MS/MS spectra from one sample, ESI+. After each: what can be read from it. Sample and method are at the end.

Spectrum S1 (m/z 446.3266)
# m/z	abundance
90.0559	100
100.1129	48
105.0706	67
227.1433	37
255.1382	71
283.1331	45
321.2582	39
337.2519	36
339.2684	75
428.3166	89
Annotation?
Composition C27H44NO4+; not identified further. Likely class: Steroids and steroid derivatives. tR 610 s.
Fragment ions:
90.0559 = C3H8NO2+
100.1129 = C6H14N+
105.0706 = C8H9+
227.1433 = C16H19O+
321.2582 = C24H33+
339.2684 = C24H35O+
428.3166 = C27H42NO3+ (loss of H2O)

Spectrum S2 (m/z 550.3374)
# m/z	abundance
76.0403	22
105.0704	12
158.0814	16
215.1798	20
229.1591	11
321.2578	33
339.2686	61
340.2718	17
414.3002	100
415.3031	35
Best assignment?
Likely formula C30H47NO8 ([M+H]+, ion C30H48NO8+). Likely class: Steroids and steroid derivatives. tR 623 s.
Structure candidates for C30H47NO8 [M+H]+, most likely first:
0.16 CC(CCC(=O)NCC(=O)O)C1CCC2C3CCC4CC(OC(=O)CCC(=O)O)CCC4(C)C3CC(O)C12C (in silico)
0.84 something else
Fragment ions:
76.0403 = C2H6NO2+
105.0704 = C8H9+
158.0814 = C7H12NO3+
215.1798 = C16H23+
229.1591 = C16H21O+
321.2578 = C24H33+
339.2686 = C24H35O+
414.3002 = C26H40NO3+

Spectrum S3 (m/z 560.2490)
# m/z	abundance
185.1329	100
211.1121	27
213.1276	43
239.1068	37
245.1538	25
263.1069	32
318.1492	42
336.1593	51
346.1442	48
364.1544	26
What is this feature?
Likely formula C29H37NO10 ([M+H]+, ion C29H38NO10+). tR 614 s.
Fragment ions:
185.1329 = C14H17+
211.1121 = C15H15O+
213.1276 = C15H17O+
239.1068 = C16H15O2+
245.1538 = C16H21O2+
263.1069 = C18H15O2+
318.1492 = C21H20NO2+
336.1593 = C21H22NO3+
364.1544 = C22H22NO4+

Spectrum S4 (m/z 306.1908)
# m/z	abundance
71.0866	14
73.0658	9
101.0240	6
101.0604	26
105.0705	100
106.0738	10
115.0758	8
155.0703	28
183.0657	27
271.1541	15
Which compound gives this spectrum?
Likely formula C14H24O6 ([M+NH4]+, ion C14H28NO6+). tR 608 s.
Fragment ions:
71.0866 = C5H11+
73.0658 = C4H9O+
101.0240 = C4H5O3+
101.0604 = C5H9O2+
105.0705 = C8H9+
115.0758 = C6H11O2+
155.0703 = C8H11O3+
271.1541 = C14H23O5+ (loss of H2O + NH3)

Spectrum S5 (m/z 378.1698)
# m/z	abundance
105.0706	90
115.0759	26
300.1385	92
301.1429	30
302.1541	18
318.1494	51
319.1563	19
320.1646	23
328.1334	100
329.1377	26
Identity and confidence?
Best ion formula, uncertain: C23H24NO4+. tR 611 s.
Fragment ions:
105.0706 = C8H9+
115.0759 = C6H11O2+
300.1385 = C21H18NO+ (loss of C2H6O3)
302.1541 = C21H20NO+ (loss of C2H4O3)
318.1494 = C21H20NO2+ (loss of C2H4O2)
319.1563 = C21H21NO2+•
320.1646 = C21H22NO2+ (loss of C2H2O2)
328.1334 = C22H18NO2+ (loss of CH6O2)

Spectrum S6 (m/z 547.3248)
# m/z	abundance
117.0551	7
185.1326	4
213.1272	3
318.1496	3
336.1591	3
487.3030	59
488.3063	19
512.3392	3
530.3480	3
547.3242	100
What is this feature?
Likely formula C29H48O8 ([M+Na]+, ion C29H48NaO8+). tR 606 s.
Fragment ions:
117.0551 = C5H9O3+
185.1326 = C14H17+
213.1272 = C15H17O+
487.3030 = C27H44NaO6+ (loss of C2H4O2)
547.3242 = precursor

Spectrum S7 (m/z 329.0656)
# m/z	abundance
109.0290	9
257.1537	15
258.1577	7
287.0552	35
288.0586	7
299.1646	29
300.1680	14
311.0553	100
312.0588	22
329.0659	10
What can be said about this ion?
Likely formula C17H12O7 ([M+H]+, ion C17H13O7+). tR 620 s.
Fragment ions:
109.0290 = C6H5O2+
287.0552 = C15H11O6+ (loss of C2H2O)
311.0553 = C17H11O6+ (loss of H2O)
329.0659 = precursor

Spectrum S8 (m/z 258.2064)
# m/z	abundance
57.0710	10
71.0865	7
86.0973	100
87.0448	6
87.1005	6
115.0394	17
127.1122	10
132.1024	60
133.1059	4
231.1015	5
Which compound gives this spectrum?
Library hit: Leu-C8:0; C14H27NO3; [M+H]+; CCCCCCCC(=O)NC(CC(C)C)C(=O)O. No standard was run, so an isomer is possible. tR 621 s.
Fragment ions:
57.0710 = C4H9+
86.0973 = C5H12N+
127.1122 = C8H15O+
132.1024 = C6H14NO2+

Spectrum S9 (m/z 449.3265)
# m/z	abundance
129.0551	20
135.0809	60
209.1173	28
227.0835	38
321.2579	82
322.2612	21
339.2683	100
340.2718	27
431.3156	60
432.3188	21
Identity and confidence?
Best ion formula, uncertain: C27H45O5+. Likely class: Steroids and steroid derivatives. tR 629 s.
Fragment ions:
129.0551 = C6H9O3+
135.0809 = C9H11O+
209.1173 = C12H17O3+
321.2579 = C24H33+
339.2683 = C24H35O+
431.3156 = C27H43O4+ (loss of H2O)

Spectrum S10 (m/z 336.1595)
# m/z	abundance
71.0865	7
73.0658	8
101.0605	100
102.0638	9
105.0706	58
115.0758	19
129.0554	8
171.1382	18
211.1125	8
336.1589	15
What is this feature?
Composition C21H22NO3+; not identified further. tR 625 s.
Fragment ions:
71.0865 = C5H11+
73.0658 = C4H9O+
101.0605 = C5H9O2+
105.0706 = C8H9+
115.0758 = C6H11O2+
129.0554 = C6H9O3+
211.1125 = C15H15O+
336.1589 = precursor

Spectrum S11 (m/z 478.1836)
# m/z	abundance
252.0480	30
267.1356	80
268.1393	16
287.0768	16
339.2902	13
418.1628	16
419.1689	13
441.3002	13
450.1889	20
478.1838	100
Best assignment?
Composition C25H29NNaO7+; not identified further. Another ion of the same compound would help confirm this. tR 622 s.
Fragment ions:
252.0480 = C9H11NNaO6+
267.1356 = C16H20NaO2+
287.0768 = C13H14NNaO5+•
418.1628 = C23H25NNaO5+ (loss of C2H4O2)
450.1889 = C24H29NNaO6+ (loss of CO)
478.1838 = precursor

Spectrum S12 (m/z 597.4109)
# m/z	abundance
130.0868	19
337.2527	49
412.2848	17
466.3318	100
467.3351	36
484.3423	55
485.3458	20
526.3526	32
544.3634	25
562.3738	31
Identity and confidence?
Likely formula C32H53NO8 ([M+NH4]+, ion C32H57N2O8+). tR 624 s.
Fragment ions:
130.0868 = C6H12NO2+
412.2848 = C23H40O6+•
466.3318 = C30H44NO3+
484.3423 = C30H46NO4+
526.3526 = C32H48NO5+ (loss of H9NO3)
544.3634 = C32H50NO6+ (loss of 2 H2O + NH3)
562.3738 = C32H52NO7+ (loss of H2O + NH3)

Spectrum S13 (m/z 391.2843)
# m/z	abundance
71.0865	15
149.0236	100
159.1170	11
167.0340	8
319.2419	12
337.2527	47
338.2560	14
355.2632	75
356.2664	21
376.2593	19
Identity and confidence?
Composition C24H39O4+; not identified further. tR 621 s.
Fragment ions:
71.0865 = C5H11+
149.0236 = C8H5O3+
159.1170 = C12H15+
167.0340 = C8H7O4+
319.2419 = C24H31+ (loss of H8O4)
337.2527 = C24H33O+ (loss of 3 H2O)
355.2632 = C24H35O2+ (loss of 2 H2O)

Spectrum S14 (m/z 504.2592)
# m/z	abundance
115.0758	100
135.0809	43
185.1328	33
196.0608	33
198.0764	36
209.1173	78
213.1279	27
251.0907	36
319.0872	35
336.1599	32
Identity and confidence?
Likely formula C27H37NO8 ([M+H]+, ion C27H38NO8+). tR 625 s.
Fragment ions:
115.0758 = C6H11O2+
135.0809 = C9H11O+
185.1328 = C14H17+
196.0608 = C9H10NO4+
198.0764 = C9H12NO4+
209.1173 = C12H17O3+
213.1279 = C15H17O+

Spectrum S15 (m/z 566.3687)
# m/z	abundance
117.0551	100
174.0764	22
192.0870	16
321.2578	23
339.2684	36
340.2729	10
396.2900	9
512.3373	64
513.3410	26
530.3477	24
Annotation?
Likely formula C31H51NO8 ([M+H]+, ion C31H52NO8+). Likely class: Steroids and steroid derivatives. tR 604 s.
Fragment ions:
117.0551 = C5H9O3+
174.0764 = C7H12NO4+
192.0870 = C7H14NO5+
339.2684 = C24H35O+
512.3373 = C31H46NO5+ (loss of 3 H2O)
530.3477 = C31H48NO6+ (loss of 2 H2O)

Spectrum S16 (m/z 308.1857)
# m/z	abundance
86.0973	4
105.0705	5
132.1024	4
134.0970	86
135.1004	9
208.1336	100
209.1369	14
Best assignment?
Likely formula C17H25NO4 ([M+H]+, ion C17H26NO4+). Likely class: Carboxylic acids and derivatives. tR 626 s.
Fragment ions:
86.0973 = C5H12N+
105.0705 = C8H9+
132.1024 = C6H14NO2+
134.0970 = C9H12N+
208.1336 = C12H18NO2+

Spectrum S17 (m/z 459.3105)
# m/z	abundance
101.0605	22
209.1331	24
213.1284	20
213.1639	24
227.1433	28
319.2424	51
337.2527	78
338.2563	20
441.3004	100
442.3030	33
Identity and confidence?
Composition C28H43O5+; not identified further. Likely class: Steroids and steroid derivatives. tR 618 s.
Fragment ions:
101.0605 = C5H9O2+
209.1331 = C16H17+
213.1284 = C15H17O+
213.1639 = C16H21+
227.1433 = C16H19O+
337.2527 = C24H33O+
441.3004 = C28H41O4+ (loss of H2O)

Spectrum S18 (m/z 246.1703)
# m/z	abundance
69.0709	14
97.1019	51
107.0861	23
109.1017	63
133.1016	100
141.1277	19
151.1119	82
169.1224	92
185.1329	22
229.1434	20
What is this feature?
Composition C12H24NO4+; not identified further. tR 607 s.
Fragment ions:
69.0709 = C5H9+
97.1019 = C7H13+
107.0861 = C8H11+
109.1017 = C8H13+
133.1016 = C10H13+
141.1277 = C9H17O+
151.1119 = C10H15O+ (loss of C2H9NO3)
169.1224 = C10H17O2+ (loss of C2H7NO2)
229.1434 = C12H21O4+ (loss of NH3)

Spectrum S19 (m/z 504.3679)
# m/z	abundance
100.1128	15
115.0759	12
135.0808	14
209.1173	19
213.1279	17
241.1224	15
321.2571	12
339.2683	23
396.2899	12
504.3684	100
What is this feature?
Best ion formula, uncertain: C30H50NO5+. tR 608 s.
Fragment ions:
100.1128 = C6H14N+
115.0759 = C6H11O2+
135.0808 = C9H11O+
209.1173 = C12H17O3+
213.1279 = C15H17O+
241.1224 = C16H17O2+
339.2683 = C24H35O+
396.2899 = C23H40O5+•
504.3684 = precursor

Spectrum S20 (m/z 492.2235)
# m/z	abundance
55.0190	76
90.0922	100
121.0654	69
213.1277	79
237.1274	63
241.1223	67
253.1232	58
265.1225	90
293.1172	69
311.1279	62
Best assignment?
Composition C25H34NO9+; not identified further. Another ion of the same compound would help confirm this. tR 607 s.
Fragment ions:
55.0190 = C3H3O+
90.0922 = C4H12NO+
121.0654 = C8H9O+
213.1277 = C15H17O+
237.1274 = C17H17O+
241.1223 = C16H17O2+
253.1232 = C17H17O2+
265.1225 = C18H17O2+
311.1279 = C19H19O4+

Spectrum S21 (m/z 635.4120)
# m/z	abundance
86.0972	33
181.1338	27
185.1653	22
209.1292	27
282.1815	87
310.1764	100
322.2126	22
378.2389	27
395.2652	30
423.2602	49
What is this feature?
Likely formula C32H54N6O7 ([M+H]+, ion C32H55N6O7+). Likely class: Carboxylic acids and derivatives. tR 613 s.
Fragment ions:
86.0972 = C5H12N+
181.1338 = C10H17N2O+
185.1653 = C10H21N2O+
209.1292 = C11H17N2O2+
282.1815 = C14H24N3O3+
310.1764 = C15H24N3O4+
322.2126 = C17H28N3O3+
378.2389 = C20H32N3O4+
395.2652 = C20H35N4O4+
423.2602 = C21H35N4O5+

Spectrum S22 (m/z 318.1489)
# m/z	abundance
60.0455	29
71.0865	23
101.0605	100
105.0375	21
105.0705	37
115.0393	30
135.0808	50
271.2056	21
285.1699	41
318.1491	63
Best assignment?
Composition C21H20NO2+; not identified further. Another ion of the same compound would help confirm this. tR 623 s.
Fragment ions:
60.0455 = C2H6NO+
71.0865 = C5H11+
101.0605 = C5H9O2+
105.0705 = C8H9+
135.0808 = C9H11O+
318.1491 = precursor

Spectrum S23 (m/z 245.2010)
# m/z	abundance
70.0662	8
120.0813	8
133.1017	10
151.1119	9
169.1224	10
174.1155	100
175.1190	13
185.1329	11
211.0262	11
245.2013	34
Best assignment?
Composition C16H25N2+; not identified further. tR 612 s.
Fragment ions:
70.0662 = C4H8N+
120.0813 = C8H10N+
133.1017 = C10H13+
174.1155 = C11H14N2+•
185.1329 = C14H17+ (loss of C2H8N2)
245.2013 = precursor

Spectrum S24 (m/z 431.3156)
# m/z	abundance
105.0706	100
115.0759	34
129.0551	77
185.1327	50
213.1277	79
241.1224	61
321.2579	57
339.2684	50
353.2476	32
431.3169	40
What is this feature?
Composition C27H43O4+; not identified further. tR 619 s.
Fragment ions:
105.0706 = C8H9+
115.0759 = C6H11O2+
129.0551 = C6H9O3+
185.1327 = C14H17+
213.1277 = C15H17O+
321.2579 = C24H33+
339.2684 = C24H35O+ (loss of C3H8O3)
353.2476 = C24H33O2+ (loss of C3H10O2)
431.3169 = precursor

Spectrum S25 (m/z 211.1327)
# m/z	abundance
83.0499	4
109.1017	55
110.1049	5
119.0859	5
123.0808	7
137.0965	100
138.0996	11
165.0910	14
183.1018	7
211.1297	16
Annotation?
Composition C12H19O3+; not identified further. tR 608 s.
Fragment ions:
109.1017 = C8H13+
119.0859 = C9H11+ (loss of C3H8O3)
123.0808 = C8H11O+ (loss of C4H8O2)
137.0965 = C9H13O+ (loss of C3H6O2)
165.0910 = C10H13O2+ (loss of C2H6O)
183.1018 = C10H15O3+ (loss of C2H4)

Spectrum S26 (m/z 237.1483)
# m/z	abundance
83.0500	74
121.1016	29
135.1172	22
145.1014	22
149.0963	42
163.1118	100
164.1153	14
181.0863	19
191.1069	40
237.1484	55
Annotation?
Composition C14H21O3+; not identified further. tR 611 s.
Fragment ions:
83.0500 = C5H7O+
121.1016 = C9H13+
135.1172 = C10H15+
145.1014 = C11H13+ (loss of C3H8O3)
149.0963 = C10H13O+ (loss of C4H8O2)
163.1118 = C11H15O+ (loss of C3H6O2)
181.0863 = C10H13O3+ (loss of C4H8)
191.1069 = C12H15O2+ (loss of C2H6O)
237.1484 = precursor

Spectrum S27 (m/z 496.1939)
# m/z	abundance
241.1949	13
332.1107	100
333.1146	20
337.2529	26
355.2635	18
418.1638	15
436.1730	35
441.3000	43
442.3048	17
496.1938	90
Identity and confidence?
Likely formula C25H31NO8 ([M+Na]+, ion C25H31NNaO8+). tR 620 s.
Fragment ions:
241.1949 = C18H25+
332.1107 = C15H19NNaO6+
418.1638 = C23H25NNaO5+ (loss of C2H6O3)
436.1730 = C23H27NNaO6+ (loss of C2H4O2)
496.1938 = precursor

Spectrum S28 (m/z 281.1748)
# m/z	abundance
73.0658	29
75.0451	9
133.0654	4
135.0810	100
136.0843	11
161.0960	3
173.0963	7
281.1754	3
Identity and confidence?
Composition C16H25O4+; not identified further. tR 619 s.
Fragment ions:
73.0658 = C4H9O+
75.0451 = C3H7O2+
135.0810 = C9H11O+
281.1754 = precursor

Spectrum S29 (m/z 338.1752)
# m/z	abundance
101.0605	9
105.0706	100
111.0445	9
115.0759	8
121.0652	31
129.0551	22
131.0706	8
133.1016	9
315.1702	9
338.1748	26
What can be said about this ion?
Composition C21H24NO3+; not identified further. tR 618 s.
Fragment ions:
101.0605 = C5H9O2+
105.0706 = C8H9+
111.0445 = C6H7O2+
115.0759 = C6H11O2+
121.0652 = C8H9O+
129.0551 = C6H9O3+
131.0706 = C6H11O3+
133.1016 = C10H13+
338.1748 = precursor

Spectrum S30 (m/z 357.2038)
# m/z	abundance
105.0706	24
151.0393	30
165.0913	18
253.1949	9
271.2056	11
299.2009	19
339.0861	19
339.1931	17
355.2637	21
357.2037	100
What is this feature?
Likely formula C20H30O4 ([M+Na]+, ion C20H30NaO4+). tR 607 s.
Fragment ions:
105.0706 = C8H9+
151.0393 = C8H7O3+
165.0913 = C10H13O2+
253.1949 = C19H25+
271.2056 = C19H27O+ (loss of CH3NaO3)
299.2009 = C20H27O2+ (loss of H3NaO2)
339.1931 = C20H28NaO3+ (loss of H2O)
357.2037 = precursor

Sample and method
Organism: Fusarium fujikuroi
Mass spectrometer: Q Exactive
Treatment: unconditioned medium control
Medium: low-nitrogen ICI medium (6 mM NH4NO3)
Material: culture extract
Dataset: Fusarium
